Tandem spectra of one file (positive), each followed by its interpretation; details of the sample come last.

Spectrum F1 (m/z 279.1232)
101.060:95[C5H9O2+] 117.055:57[C5H9O3+] 201.055:24[C12H9O3+ (loss of C3H10O2)] 207.066:64[C11H11O4+ (loss of C4H8O)] 215.107:19[C14H15O2+ (loss of CH2O2 + H2O)] 219.066:62[C12H11O4+ (loss of C3H8O)] 233.117:26[C14H17O3+ (loss of CH2O2)] 243.102:32[C15H15O3+ (loss of 2 H2O)] 261.112:100[C15H17O4+ (loss of H2O)] 279.123:59[C15H19O5+ (precursor)]
ID: Formula only (level 4): C15H18O5, [M+H]+. It comes off at 316 s.

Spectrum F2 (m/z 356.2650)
103.076:100[C5H11O2+] 115.076:7[C6H11O2+] 117.055:9[C5H9O3+] 117.091:6[C6H13O2+] 147.102:95[C7H15O3+] 165.112:6[C7H17O4+] 205.144:6 225.132:5 321.134:6 339.239:10[C16H35O7+ (loss of NH3)]
ID: Ion C16H38NO7+, likely [M+NH4]+ of C16H34O7; structure open. Likely class: Organooxygen compounds. (p = 0.97). It comes off at 322 s.

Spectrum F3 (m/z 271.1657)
83.061:11[C4H7N2+] 84.045:35[C4H6NO+] 97.101:16[C7H13+] 101.071:15[C4H9N2O+] 125.096:26[C8H13O+] 129.066:27[C5H9N2O2+] 130.050:100[C5H8NO3+] 142.123:11[C8H16NO+] 147.077:36[C5H11N2O3+] 271.166:8[C13H23N2O4+ (precursor)]
ID: Ion C13H23N2O4+, likely [M+H]+ of C13H22N2O4; structure open. Likely class: Carboxylic acids and derivatives. (p = 0.91). It comes off at 310 s.

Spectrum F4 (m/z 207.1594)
83.086:7[C6H11+] 89.060:100[C4H9O2+] 101.096:14[C6H13O+] 107.070:4 133.086:15[C6H13O3+ (loss of C4H10O)] 145.122:4 151.097:10[C6H15O4+ (loss of C4H8)]
ID: Composition C10H23O4+; not identified further. Likely class: Organooxygen compounds. (p = 1.00). It comes off at 314 s.

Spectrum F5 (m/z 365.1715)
229.098:32[C13H13N2O2+] 243.114:10[C14H15N2O2+] 255.114:8[C15H15N2O2+] 271.108:86[C15H15N2O3+ (loss of C3H10O3)] 273.124:26[C15H17N2O3+ (loss of C3H8O3)] 283.108:10[C16H15N2O3+ (loss of C2H10O3)] 301.119:100[C16H17N2O4+ (loss of C2H8O2)] 333.145:54[C17H21N2O5+ (loss of CH4O)] 365.167:3[C18H25N2O6+ (precursor)]
ID: Ion C18H25N2O6+, likely [M+H]+ of C18H24N2O6; structure open. (p = 0.95). It comes off at 311 s.

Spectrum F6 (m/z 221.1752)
87.081:100[C5H11O+] 117.055:19[C5H9O3+] 119.086:13[C9H11+] 131.071:15 133.101:14[C10H13+ (loss of CH12O4)] 145.123:40[C8H17O2+ (loss of C3H8O2)] 147.081:16 161.096:24 206.021:24 221.175:22[C11H25O4+ (precursor)]
ID: Ion C11H25O4+, likely [M+H]+ of C11H24O4; structure open. Likely class: Organooxygen compounds. (p = 0.96). It comes off at 312 s.

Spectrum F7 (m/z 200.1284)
83.086:17[C6H11+] 126.091:100[C7H12NO+ (loss of C3H6O2)] 200.128:40[C10H18NO3+ (precursor)]
ID: Ion C10H18NO3+, likely [M+H]+ of C10H17NO3; structure open. (p = 0.96). It comes off at 325 s.

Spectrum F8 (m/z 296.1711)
101.060:100[C5H9O2+] 117.055:54[C5H9O3+] 161.081:14[C7H13O4+]
ID: Ion C12H26NO7+, likely [M+NH4]+ of C12H22O7; structure open. (p = 0.94). It comes off at 317 s.

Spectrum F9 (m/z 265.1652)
127.076:25[C7H11O2+] 131.071:100[C6H11O3+] 145.102:17[C11H13+] 173.096:21 187.112:17 201.128:17 205.122:17 219.136:20 247.135:27 248.129:17
ID: Composition C12H25O6+; not identified further. (p = 0.94). It comes off at 309 s.
Chance of each structure for C12H24O6 [M+H]+: 19% 18-Crown-6, C1COCCOCCOCCOCCOCCO1 | 4% CC(O)COC(C)COC(C)COC(C)C(=O)O (in silico) | 3% 2-[2-(2-hydroxypropoxy)propoxy]propyl 2-hydroxypropanoate, CC(O)COC(C)COC(C)COC(=O)C(C)O | 74% none of these

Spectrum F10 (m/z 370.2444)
87.044:36[C4H7O2+] 89.060:16[C4H9O2+] 103.039:24[C4H7O3+] 115.076:22[C6H11O2+] 117.055:100[C5H9O3+] 131.071:39[C6H11O3+] 133.086:20[C6H13O3+] 145.086:12[C7H13O3+] 338.126:13 353.218:14[C16H33O8+ (loss of NH3)]
ID: Ion C16H36NO8+, likely [M+NH4]+ of C16H32O8; structure open. (p = 0.97). It comes off at 307 s.

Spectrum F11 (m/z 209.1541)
95.086:29[C7H11+] 107.086:35[C8H11+] 121.101:30[C9H13+ (loss of C4H8O2)] 133.101:21[C10H13+ (loss of C3H8O2)] 135.081:18[C9H11O+ (loss of C4H10O)] 151.112:100[C10H15O+ (loss of C3H6O)] 163.148:18[C12H19+ (loss of CH2O2)] 173.133:25[C13H17+ (loss of 2 H2O)] 191.143:93[C13H19O+ (loss of H2O)] 209.154:22[C13H21O2+ (precursor)]
ID: Composition C13H21O2+; not identified further. (p = 1.00). It comes off at 309 s.

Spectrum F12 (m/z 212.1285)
110.060:3 124.076:5[C7H10NO+ (loss of C4H8O2)] 136.076:12[C8H10NO+ (loss of C3H8O2)] 138.091:6[C8H12NO+ (loss of C3H6O2)] 152.070:3 152.107:100[C9H14NO+ (loss of C2H4O2)] 166.123:9[C10H16NO+ (loss of CH2O2)] 180.102:72[C10H14NO2+ (loss of CH4O)] 194.118:10[C11H16NO2+ (loss of H2O)] 212.129:17[C11H18NO3+ (precursor)]
ID: Composition C11H18NO3+; not identified further. (p = 1.00). It comes off at 308 s.

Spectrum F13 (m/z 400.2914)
75.044:14[C3H7O2+] 89.060:81[C4H9O2+] 103.076:21[C5H11O2+] 115.076:12[C6H11O2+] 117.055:39[C5H9O3+] 117.091:26[C6H13O2+] 133.086:100[C6H13O3+] 147.102:14[C7H15O3+] 191.128:23[C9H19O4+] 383.265:20[C18H39O8+ (loss of NH3)]
ID: Ion C18H42NO8+, likely [M+NH4]+ of C18H38O8; structure open. (p = 0.94). It comes off at 317 s.

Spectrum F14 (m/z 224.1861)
83.086:5[C6H11+] 89.060:100[C4H9O2+ (piece *CCOCCO)] 101.096:17[C6H13O+ (piece *CCOCCCC)] 107.070:4 133.086:34 145.123:15[C8H17O2+ (piece *CCOCCOCCCC)] 151.097:37[C6H15O4+ (piece *OCCOCCOCCO)] 207.160:36[C10H23O4+ (loss of NH3)]
ID: Best structure, with high confidence: Triethylene glycol monobutyl ether, CCCCOCCOCCOCCO (C10H22O4, [M+NH4]+). Likely class: Organooxygen compounds. (p = 0.96). It comes off at 316 s.
Chance of each structure for C10H22O4 [M+NH4]+: 96% Triethylene glycol monobutyl ether, CCCCOCCOCCOCCO | 4% none of these

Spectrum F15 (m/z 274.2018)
99.044:7[C5H7O2+] 102.055:20[C4H8NO2+] 116.071:38[C5H10NO2+] 147.117:21[C11H15+] 162.076:7[C6H12NO4+] 175.112:18[C12H15O+ (loss of C2H13NO3)] 193.123:37[C12H17O2+ (loss of C2H11NO2)] 214.180:67[C12H24NO2+ (loss of C2H4O2)] 225.149:15[C13H21O3+ (loss of CH7NO)] 274.202:100[C14H28NO4+ (precursor)]
ID: Composition C14H28NO4+; not identified further. (p = 0.99). It comes off at 317 s.

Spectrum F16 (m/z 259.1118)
86.097:24 97.040:3[C4H5N2O+] 146.118:11 166.069:3[C9H12NS+ (loss of C2H7NO3)] 167.053:3[C9H11OS+ (loss of C2H8N2O2)] 175.087:23 199.076:3 209.075:4[C10H13N2OS+ (loss of CH6O2)] 227.085:100[C10H15N2O2S+ (loss of CH4O)] 259.112:26[C11H19N2O3S+ (precursor)]
ID: C11H18N2O3S, [M+H]+: COC(=O)CCCCC1SCC2NC(=O)NC21 or an isomer (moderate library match). Class: Biotin and derivatives. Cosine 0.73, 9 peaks. It comes off at 308 s.

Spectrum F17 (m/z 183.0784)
95.086:3 98.984:100[H4O4P+ (loss of C6H12)] 123.081:5 127.016:40[C2H8O4P+ (loss of C4H8)] 151.076:3 155.047:13[C4H12O4P+ (loss of C2H4)] 165.055:6 183.078:2[C6H16O4P+ (precursor)]
ID: Best structure, with high confidence: Triethyl phosphate, CCOP(=O)(OCC)OCC (C6H15O4P, [M+H]+). Likely class: Organic phosphoric acids and derivatives. (p = 0.97). It comes off at 321 s.
Chance of each structure for C6H15O4P [M+H]+: 97% Triethyl phosphate, CCOP(=O)(OCC)OCC | 3% none of these

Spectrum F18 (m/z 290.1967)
88.076:62[C4H10NO+] 97.101:5[C7H13+] 106.086:100[C4H12NO2+] 125.096:7[C8H13O+] 229.144:21[C12H21O4+ (loss of C2H7NO)] 240.160:6 244.064:6 258.171:7 272.186:27[C14H26NO4+ (loss of H2O)] 290.198:22[C14H28NO5+ (precursor)]
ID: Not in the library, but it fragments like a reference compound (O=C(CCCCCCCCCO)N(CCO)CCO) offset by +13.9793 = +O -H2. So [M+H]+ of C14H27NO5. The link is tentative. It comes off at 325 s.

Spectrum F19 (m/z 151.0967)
81.070:7 89.060:100[C4H9O2+ (loss of C2H6O2)] 91.054:5 93.070:7 95.086:20 105.070:11 107.086:5 109.065:10 123.081:47 141.091:12
ID: Composition C6H15O4+; not identified further. Likely class: Organooxygen compounds. Possibly formed in the source. (p = 1.00). It comes off at 317 s.

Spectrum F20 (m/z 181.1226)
79.055:9[C6H7+] 93.070:28[C7H9+ (loss of C4H8O2)] 107.086:24[C8H11+ (loss of C3H6O2)] 121.065:11[C8H9O+ (loss of C3H8O)] 121.101:100[C9H13+ (loss of C2H4O2)] 125.060:6[C7H9O2+ (loss of C4H8)] 135.081:7[C9H11O+ (loss of C2H6O)] 135.117:14[C10H15+ (loss of CH2O2)] 163.112:17[C11H15O+ (loss of H2O)] 181.122:12[C11H17O2+ (precursor)]
ID: Composition C11H17O2+; not identified further. (p = 1.00). It comes off at 308 s.

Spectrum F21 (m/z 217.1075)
79.055:8[C6H7+] 83.049:10[C5H7O+] 107.049:16[C7H7O+] 107.086:3 111.044:15[C6H7O2+] 115.076:3 129.055:9[C6H9O3+ (loss of C4H8O2)] 135.044:27[C8H7O2+ (loss of C2H10O3)] 143.071:100[C7H11O3+ (loss of C3H6O2)] 185.081:5[C9H13O4+ (loss of CH4O)]
ID: Ion C10H17O5+, likely [M+H]+ of C10H16O5; structure open. (p = 0.96). It comes off at 315 s.
Chance of each structure for C10H16O5 [M+H]+: 27% methyl 2-[5-(2-methoxy-2-oxoethyl)oxolan-2-yl]acetate, COC(=O)CC1CCC(CC(=O)OC)O1 | 4% COC(=O)CCC1OC1CCC(=O)OC | 69% none of these

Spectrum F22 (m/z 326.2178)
89.060:19[C4H9O2+] 103.076:10[C5H11O2+] 115.076:24[C6H11O2+] 117.055:70[C5H9O3+] 117.091:22[C6H13O2+] 131.071:100[C6H11O3+] 133.086:8[C6H13O3+] 175.097:10[C8H15O4+] 309.190:9[C14H29O7+ (loss of NH3)] 309.227:11
ID: Ion C14H32NO7+, likely [M+NH4]+ of C14H28O7; structure open. (p = 0.94). It comes off at 316 s.

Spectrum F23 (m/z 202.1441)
82.065:5[C5H8N+] 93.070:3 95.086:4[C7H11+] 96.044:5[C5H6NO+] 96.081:4[C6H10N+] 110.060:8[C6H8NO+ (loss of C4H12O2)] 110.096:44[C7H12N+ (loss of C3H8O3)] 138.091:100[C8H12NO+ (loss of C2H8O2)] 140.107:13[C8H14NO+ (loss of C2H6O2)] 170.118:57[C9H16NO2+ (loss of CH4O)]
ID: Ion C10H20NO3+, likely [M+H]+ of C10H19NO3; structure open. (p = 0.98). It comes off at 320 s.

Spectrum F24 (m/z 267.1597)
147.081:25[C10H11O+] 161.096:30[C11H13O+] 175.112:26[C12H15O+ (loss of C3H8O3)] 189.091:25[C12H13O2+ (loss of C3H10O2)] 189.128:30[C13H17O+ (loss of C2H6O3)] 191.107:24[C12H15O2+ (loss of C3H8O2)] 209.118:100[C12H17O3+ (loss of C3H6O)] 231.138:28[C15H19O2+ (loss of 2 H2O)] 249.149:54[C15H21O3+ (loss of H2O)] 267.161:45[C15H23O4+ (precursor)]
ID: Composition C15H23O4+; not identified further. (p = 1.00). It comes off at 309 s.

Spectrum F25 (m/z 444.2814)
87.044:13[C4H7O2+] 89.060:61[C4H9O2+] 101.060:100[C5H9O2+] 103.039:5[C4H7O3+] 113.060:18[C6H9O2+] 117.055:3 131.071:4 133.086:47[C6H13O3+] 177.113:11[C8H17O4+] 395.228:10[C18H35O9+ (loss of CH7NO)]
ID: Ion C19H42NO10+, likely [M+NH4]+ of C19H38O10; structure open. (p = 0.99). It comes off at 307 s.
Chance of each structure for C19H38O10 [M+NH4]+: 7% COC(=O)CCCOCCOCCOCCOCCOCCOCCOCCO (in silico) | 6% CCOC(=O)CCOCCOCCOCCOCCOCCOCCOCCO | 87% none of these

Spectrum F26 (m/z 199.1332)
93.070:33[C7H9+] 98.024:15 107.086:22[C8H11+ (loss of C3H8O3)] 121.065:20[C8H9O+ (loss of C3H10O2)] 121.101:100[C9H13+ (loss of C2H6O3)] 125.060:15[C7H9O2+ (loss of C4H10O)] 135.117:16[C10H15+ (loss of CH2O2 + H2O)] 139.076:33[C8H11O2+ (loss of C3H8O)] 163.112:29[C11H15O+ (loss of 2 H2O)] 181.123:57[C11H17O2+ (loss of H2O)]
ID: Composition C11H19O3+; not identified further. (p = 1.00). It comes off at 308 s.

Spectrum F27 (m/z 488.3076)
87.044:12[C4H7O2+] 89.060:62[C4H9O2+] 101.060:100[C5H9O2+] 113.060:15[C6H9O2+] 131.071:4 133.086:42[C6H13O3+] 175.097:3 177.113:13[C8H17O4+] 439.255:9[C20H39O10+ (loss of CH7NO)] 471.280:2
ID: Ion C21H46NO11+, likely [M+NH4]+ of C21H42O11; structure open. (p = 0.97). It comes off at 319 s.

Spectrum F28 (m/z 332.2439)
85.029:100[C4H5O2+] 99.044:9[C5H7O2+] 111.117:15[C8H15+] 115.076:7[C6H11O2+] 132.066:19[C5H10NO3+] 139.112:27[C9H15O+] 241.144:41 279.124:6 297.134:9 332.244:85[C17H34NO5+ (precursor)]
ID: [M+H]+ of CAR 10:0;O, C17H33NO5 (rule-based lipid annotation). It comes off at 310 s.

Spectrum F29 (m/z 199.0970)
93.070:24[C7H9+] 95.086:13[C7H11+] 111.081:18[C7H11O+ (loss of C3H4O3)] 121.065:38[C8H9O+ (loss of C2H6O3)] 121.101:23[C9H13+ (loss of CH2O4)] 123.081:22[C8H11O+ (loss of C2H4O3)] 139.076:100[C8H11O2+ (loss of C2H4O2)] 149.060:14[C9H9O2+ (loss of CH6O2)] 167.071:47[C9H11O3+ (loss of CH4O)] 185.081:35[C9H13O4+ (loss of CH2)]
ID: Ion C10H15O4+, likely [M+H]+ of C10H14O4; structure open. (p = 0.94). It comes off at 314 s.

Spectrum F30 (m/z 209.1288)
107.086:22[C8H11+] 109.065:19[C7H9O+] 121.101:20[C9H13+ (loss of C2H4N2O2)] 135.117:21[C10H15+ (loss of CH2N2O2)] 149.096:27[C10H13O+ (loss of CH4N2O)] 149.108:100[C9H13N2+ (loss of C2H4O2)] 163.112:26 177.103:67[C10H13N2O+ (loss of CH4O)] 191.107:22 209.129:49[C11H17N2O2+ (precursor)]
ID: Composition C11H17N2O2+; not identified further. (p = 0.97). It comes off at 323 s.

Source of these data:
Source given for the study: environmental samples
Acquired on: Q Exactive
Sample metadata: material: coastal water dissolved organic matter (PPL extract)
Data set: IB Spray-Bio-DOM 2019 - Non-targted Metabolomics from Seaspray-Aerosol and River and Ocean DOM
